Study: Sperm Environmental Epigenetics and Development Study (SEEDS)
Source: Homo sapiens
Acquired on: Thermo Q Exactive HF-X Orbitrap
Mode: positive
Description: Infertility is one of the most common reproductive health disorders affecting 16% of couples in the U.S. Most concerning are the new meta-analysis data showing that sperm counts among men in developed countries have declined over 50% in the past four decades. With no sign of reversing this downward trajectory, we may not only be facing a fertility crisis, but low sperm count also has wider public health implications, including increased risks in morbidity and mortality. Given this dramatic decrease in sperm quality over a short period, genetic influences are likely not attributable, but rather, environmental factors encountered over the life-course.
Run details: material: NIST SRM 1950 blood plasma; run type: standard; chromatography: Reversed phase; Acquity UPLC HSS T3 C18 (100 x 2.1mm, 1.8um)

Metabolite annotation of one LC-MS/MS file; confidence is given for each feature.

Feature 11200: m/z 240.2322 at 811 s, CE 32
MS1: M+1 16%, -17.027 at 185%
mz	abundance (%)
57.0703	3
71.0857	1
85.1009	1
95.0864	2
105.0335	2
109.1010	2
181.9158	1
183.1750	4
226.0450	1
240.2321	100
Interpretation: Ion formula C15H30NO+; adduct and structure open.
Possible structures for C15H31NO2 [M+H-H2O]+ (probability): Lauric isopropanolamide, CCCCCCCCCCCC(=O)NCC(C)O 10%; something else 90%

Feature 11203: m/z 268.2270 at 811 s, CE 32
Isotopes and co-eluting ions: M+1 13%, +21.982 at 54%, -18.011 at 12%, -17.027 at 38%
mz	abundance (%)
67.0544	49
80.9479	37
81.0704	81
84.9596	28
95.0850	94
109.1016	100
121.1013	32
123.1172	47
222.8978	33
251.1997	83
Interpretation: Ion formula C16H30NO2+; adduct and structure open.

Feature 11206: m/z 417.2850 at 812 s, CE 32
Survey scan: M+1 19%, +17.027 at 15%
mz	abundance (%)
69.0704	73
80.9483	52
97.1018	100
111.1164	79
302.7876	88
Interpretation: Assigned ions: 111.1164 C8H15+, 97.1018 C7H13+, 69.0704 C5H9+. Ion formula C22H41O7+; adduct and structure open.
Possible structures for C22H40O7 [M+H]+ (probability): Agaric Acid, CCCCCCCCCCCCCCCCC(C(=O)O)C(O)(CC(=O)O)C(=O)O 25%; something else 75%

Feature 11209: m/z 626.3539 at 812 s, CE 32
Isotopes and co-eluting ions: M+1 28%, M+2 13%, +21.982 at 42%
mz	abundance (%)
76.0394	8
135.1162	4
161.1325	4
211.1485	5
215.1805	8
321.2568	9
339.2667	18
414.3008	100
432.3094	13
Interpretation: Likely formula C32H51NO11 ([M+H]+, ion C32H52NO11+).
Possible structures for C32H51NO11 [M+H]+ (probability): Glycochenodeoxycholic acid 3-glucuronide, CC(CCC(=O)NCC(=O)O)C1CCC2C3C(O)CC4CC(OC5OC(C(=O)O)C(O)C(O)C5O)CCC4(C)C3CCC12C 24%; CC(CCC(=O)NCC(=O)O)C1CCC2C3CCC4CC(OC5OC(C(=O)O)C(O)C(O)C5O)CCC4(C)C3CC(O)C12C (in silico) 11%; something else 65%

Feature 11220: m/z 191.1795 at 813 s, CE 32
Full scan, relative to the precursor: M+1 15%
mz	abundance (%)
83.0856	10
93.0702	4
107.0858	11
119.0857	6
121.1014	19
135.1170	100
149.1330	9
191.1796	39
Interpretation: Peaks explained: 149.1330 C11H17+, 135.1170 C10H15+, 121.1014 C9H13+, 119.0857 C9H11+, 107.0858 C8H11+, 83.0856 C6H11+. Ion formula C14H23+; adduct and structure open.

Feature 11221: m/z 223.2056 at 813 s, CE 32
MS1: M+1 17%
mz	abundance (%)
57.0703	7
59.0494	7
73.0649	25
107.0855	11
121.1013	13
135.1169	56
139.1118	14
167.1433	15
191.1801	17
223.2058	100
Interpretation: Ion formula C15H27O+; adduct and structure open.

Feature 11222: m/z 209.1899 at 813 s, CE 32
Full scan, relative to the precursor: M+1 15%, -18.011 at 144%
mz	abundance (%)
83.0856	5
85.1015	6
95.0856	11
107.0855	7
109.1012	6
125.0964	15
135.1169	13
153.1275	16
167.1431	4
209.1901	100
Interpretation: Ion formula C14H25O+; adduct and structure open.

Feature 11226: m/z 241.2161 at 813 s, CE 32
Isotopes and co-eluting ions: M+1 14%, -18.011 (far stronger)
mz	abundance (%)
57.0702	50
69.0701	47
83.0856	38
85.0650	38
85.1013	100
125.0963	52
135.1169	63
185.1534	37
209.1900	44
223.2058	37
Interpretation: Fragment formulas: 125.0963 C8H13O+, 85.1013 C6H13+, 57.0702 C4H9+. Ion formula C15H29O2+; adduct and structure open.

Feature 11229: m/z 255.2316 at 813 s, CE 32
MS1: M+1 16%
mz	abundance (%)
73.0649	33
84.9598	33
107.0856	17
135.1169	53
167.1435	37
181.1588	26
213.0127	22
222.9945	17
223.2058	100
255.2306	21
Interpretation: Assigned ions: 223.2058 C15H27O+, 167.1435 C11H19O+, 135.1169 C10H15+, 73.0649 C4H9O+. Ion formula C16H31O2+; adduct and structure open.

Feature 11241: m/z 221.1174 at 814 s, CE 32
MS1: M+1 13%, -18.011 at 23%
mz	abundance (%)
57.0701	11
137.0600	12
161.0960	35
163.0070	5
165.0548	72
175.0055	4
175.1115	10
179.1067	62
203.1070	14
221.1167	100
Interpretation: Ion formula C13H17O3+; adduct and structure open. May be an in-source fragment.

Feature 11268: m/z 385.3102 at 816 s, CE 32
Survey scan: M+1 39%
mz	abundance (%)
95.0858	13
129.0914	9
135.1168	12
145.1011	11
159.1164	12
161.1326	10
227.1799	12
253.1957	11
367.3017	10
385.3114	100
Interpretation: Ion formula C26H41O2+; adduct and structure open. Class: Steroids and steroid derivatives.

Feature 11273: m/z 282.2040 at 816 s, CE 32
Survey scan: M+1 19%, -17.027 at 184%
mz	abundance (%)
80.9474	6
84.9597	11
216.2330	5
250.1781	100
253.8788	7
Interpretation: No annotation.

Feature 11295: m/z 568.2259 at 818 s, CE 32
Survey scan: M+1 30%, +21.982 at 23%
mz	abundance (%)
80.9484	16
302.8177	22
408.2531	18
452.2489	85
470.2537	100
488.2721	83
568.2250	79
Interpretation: Not annotated.

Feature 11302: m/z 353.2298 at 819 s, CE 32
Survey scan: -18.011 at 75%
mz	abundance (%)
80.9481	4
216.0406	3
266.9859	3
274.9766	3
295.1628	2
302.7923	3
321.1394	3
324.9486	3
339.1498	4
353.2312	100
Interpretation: No confident match or formula.

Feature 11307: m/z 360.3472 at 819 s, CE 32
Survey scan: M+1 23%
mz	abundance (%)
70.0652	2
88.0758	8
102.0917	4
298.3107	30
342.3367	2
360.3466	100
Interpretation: Likely formula C21H45NO3 ([M+H]+, ion C21H46NO3+). Class: Organonitrogen compounds.
Possible structures for C21H45NO3 [M+H]+ (probability): CCCCCCCCCCCCCCCN(CCO)CCOCCO (in silico) 22%; something else 78%

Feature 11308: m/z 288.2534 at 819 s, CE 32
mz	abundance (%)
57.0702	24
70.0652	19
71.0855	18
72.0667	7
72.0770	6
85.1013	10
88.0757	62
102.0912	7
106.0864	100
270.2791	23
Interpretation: Main product ions: 106.0864 C4H12NO2+, 88.0757 C4H10NO+, 71.0855 C5H11+, 70.0652 C4H8N+, 57.0702 C4H9+. [M+H]+ of C16H33NO3. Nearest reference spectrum Lauryl diethanolamide, CCCCCCCCCCCC(=O)N(CCO)CCO; the fit is partial, so an isomer is as likely. Branching and double-bond position are not determined by this spectrum.

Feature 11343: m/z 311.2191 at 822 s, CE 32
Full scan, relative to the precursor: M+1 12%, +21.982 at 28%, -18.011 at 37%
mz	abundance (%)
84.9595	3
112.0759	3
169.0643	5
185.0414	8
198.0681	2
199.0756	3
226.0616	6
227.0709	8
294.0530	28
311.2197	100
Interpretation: No confident match or formula.

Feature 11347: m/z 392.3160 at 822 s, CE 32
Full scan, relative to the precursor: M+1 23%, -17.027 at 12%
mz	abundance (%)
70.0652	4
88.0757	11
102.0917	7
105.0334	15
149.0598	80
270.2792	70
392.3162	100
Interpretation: Tentative composition C24H42NO3+.
Possible structures for C24H41NO3 [M+H]+ (probability): CCCCCCCCCCCCCN(CCO)CCOC(=O)c1ccccc1 (in silico) 19%; something else 81%

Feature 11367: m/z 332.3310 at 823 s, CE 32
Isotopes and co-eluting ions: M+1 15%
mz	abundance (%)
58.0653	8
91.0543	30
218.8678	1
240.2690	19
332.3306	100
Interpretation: [M]+ of C23H42N: Benzyl-dimethyl-tetradecylammonium, CCCCCCCCCCCCCC[N+](C)(C)Cc1ccccc1, or an isomer much like it. Class: Benzene and substituted derivatives.
Possible structures for C23H42N [M]+ (probability): Benzyl-dimethyl-tetradecylammonium, CCCCCCCCCCCCCC[N+](C)(C)Cc1ccccc1 95%; something else 5%

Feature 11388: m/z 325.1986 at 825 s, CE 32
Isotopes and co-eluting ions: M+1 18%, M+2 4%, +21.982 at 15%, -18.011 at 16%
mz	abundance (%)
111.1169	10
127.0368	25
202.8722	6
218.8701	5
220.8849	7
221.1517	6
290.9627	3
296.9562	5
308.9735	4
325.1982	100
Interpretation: Peaks explained: 221.1517 C12H22NaO2+, 127.0368 C4H8NaO3+, 111.1169 C8H15+. Likely formula C16H30O5 ([M+Na]+, ion C16H30NaO5+). Class: Carboxylic acids and derivatives.
Possible structures for C16H30O5 [M+Na]+ (probability): CC(C)C(=O)OCC(C)(C)C(OC(=O)C(C)(C)O)C(C)C (in silico) 7%; CC(C)C(=O)OC(C(C)C)C(C)(C)COC(=O)C(C)(C)O (in silico) 3%; something else 90%

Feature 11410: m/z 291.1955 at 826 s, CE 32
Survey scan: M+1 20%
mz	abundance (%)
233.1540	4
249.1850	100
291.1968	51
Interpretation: Main product ions: 249.1850 C16H25O2+, 233.1540 C15H21O2+. Ion formula C18H27O3+; adduct and structure open.

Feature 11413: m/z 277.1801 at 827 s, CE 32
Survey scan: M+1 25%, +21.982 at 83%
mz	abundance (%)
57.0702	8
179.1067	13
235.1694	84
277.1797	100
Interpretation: Ion formula C17H25O3+; adduct and structure open.

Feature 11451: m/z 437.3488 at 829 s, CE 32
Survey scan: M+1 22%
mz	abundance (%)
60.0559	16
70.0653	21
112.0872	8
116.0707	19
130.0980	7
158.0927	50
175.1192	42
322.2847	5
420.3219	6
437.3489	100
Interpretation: Peaks explained: 175.1192 C6H15N4O2+, 158.0927 C6H12N3O2+, 116.0707 C5H10NO2+, 70.0653 C4H8N+. Likely formula C24H44N4O3 ([M+H]+, ion C24H45N4O3+). Class: Carboxylic acids and derivatives.

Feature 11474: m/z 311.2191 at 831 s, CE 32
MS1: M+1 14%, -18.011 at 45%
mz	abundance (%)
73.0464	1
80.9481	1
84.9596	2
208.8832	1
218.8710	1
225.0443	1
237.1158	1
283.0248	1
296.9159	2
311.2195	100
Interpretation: No confident match or formula.

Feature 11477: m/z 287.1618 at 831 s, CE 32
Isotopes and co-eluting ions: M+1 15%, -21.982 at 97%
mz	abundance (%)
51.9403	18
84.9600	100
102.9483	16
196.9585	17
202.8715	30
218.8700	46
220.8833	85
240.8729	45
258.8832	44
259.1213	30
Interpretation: Not annotated.

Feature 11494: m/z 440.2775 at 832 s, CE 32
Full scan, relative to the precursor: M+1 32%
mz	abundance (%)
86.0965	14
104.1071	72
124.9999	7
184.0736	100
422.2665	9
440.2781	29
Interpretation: Assigned ions: 422.2665 C20H41NO6P+, 184.0736 C5H15NO4P+, 124.9999 C2H6O4P+, 104.1071 C5H14NO+, 86.0965 C5H12N+. [M+H]+ of LPC 12:0, C20H42NO7P (rule-based lipid annotation).

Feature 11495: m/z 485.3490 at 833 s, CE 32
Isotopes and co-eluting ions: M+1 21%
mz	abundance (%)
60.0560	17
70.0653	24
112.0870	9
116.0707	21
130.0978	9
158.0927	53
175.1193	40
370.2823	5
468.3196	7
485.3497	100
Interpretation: Likely formula C28H44N4O3 ([M+H]+, ion C28H45N4O3+). Class: Carboxylic acids and derivatives.

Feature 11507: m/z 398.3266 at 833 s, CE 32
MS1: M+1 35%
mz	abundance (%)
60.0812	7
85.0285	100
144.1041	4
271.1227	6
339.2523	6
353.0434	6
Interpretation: Fragments: 85.0285 C4H5O2+, 60.0812 C3H10N+. CAR 16:1, C23H43NO4, [M+H]+; acylcarnitine by its class-specific fragments.

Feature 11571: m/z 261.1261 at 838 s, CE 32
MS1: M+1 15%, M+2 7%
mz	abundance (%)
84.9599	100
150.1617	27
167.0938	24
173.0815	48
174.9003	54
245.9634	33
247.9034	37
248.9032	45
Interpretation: Unassigned.

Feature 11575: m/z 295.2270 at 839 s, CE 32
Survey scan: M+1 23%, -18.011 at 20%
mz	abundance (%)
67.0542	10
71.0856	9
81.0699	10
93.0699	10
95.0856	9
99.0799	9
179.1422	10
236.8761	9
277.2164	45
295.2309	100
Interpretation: Losses: H2O (water) to 277.2164. C18H30O3, [M+H]+: FA 18:3;O or an isomer (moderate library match). (fatty acid)
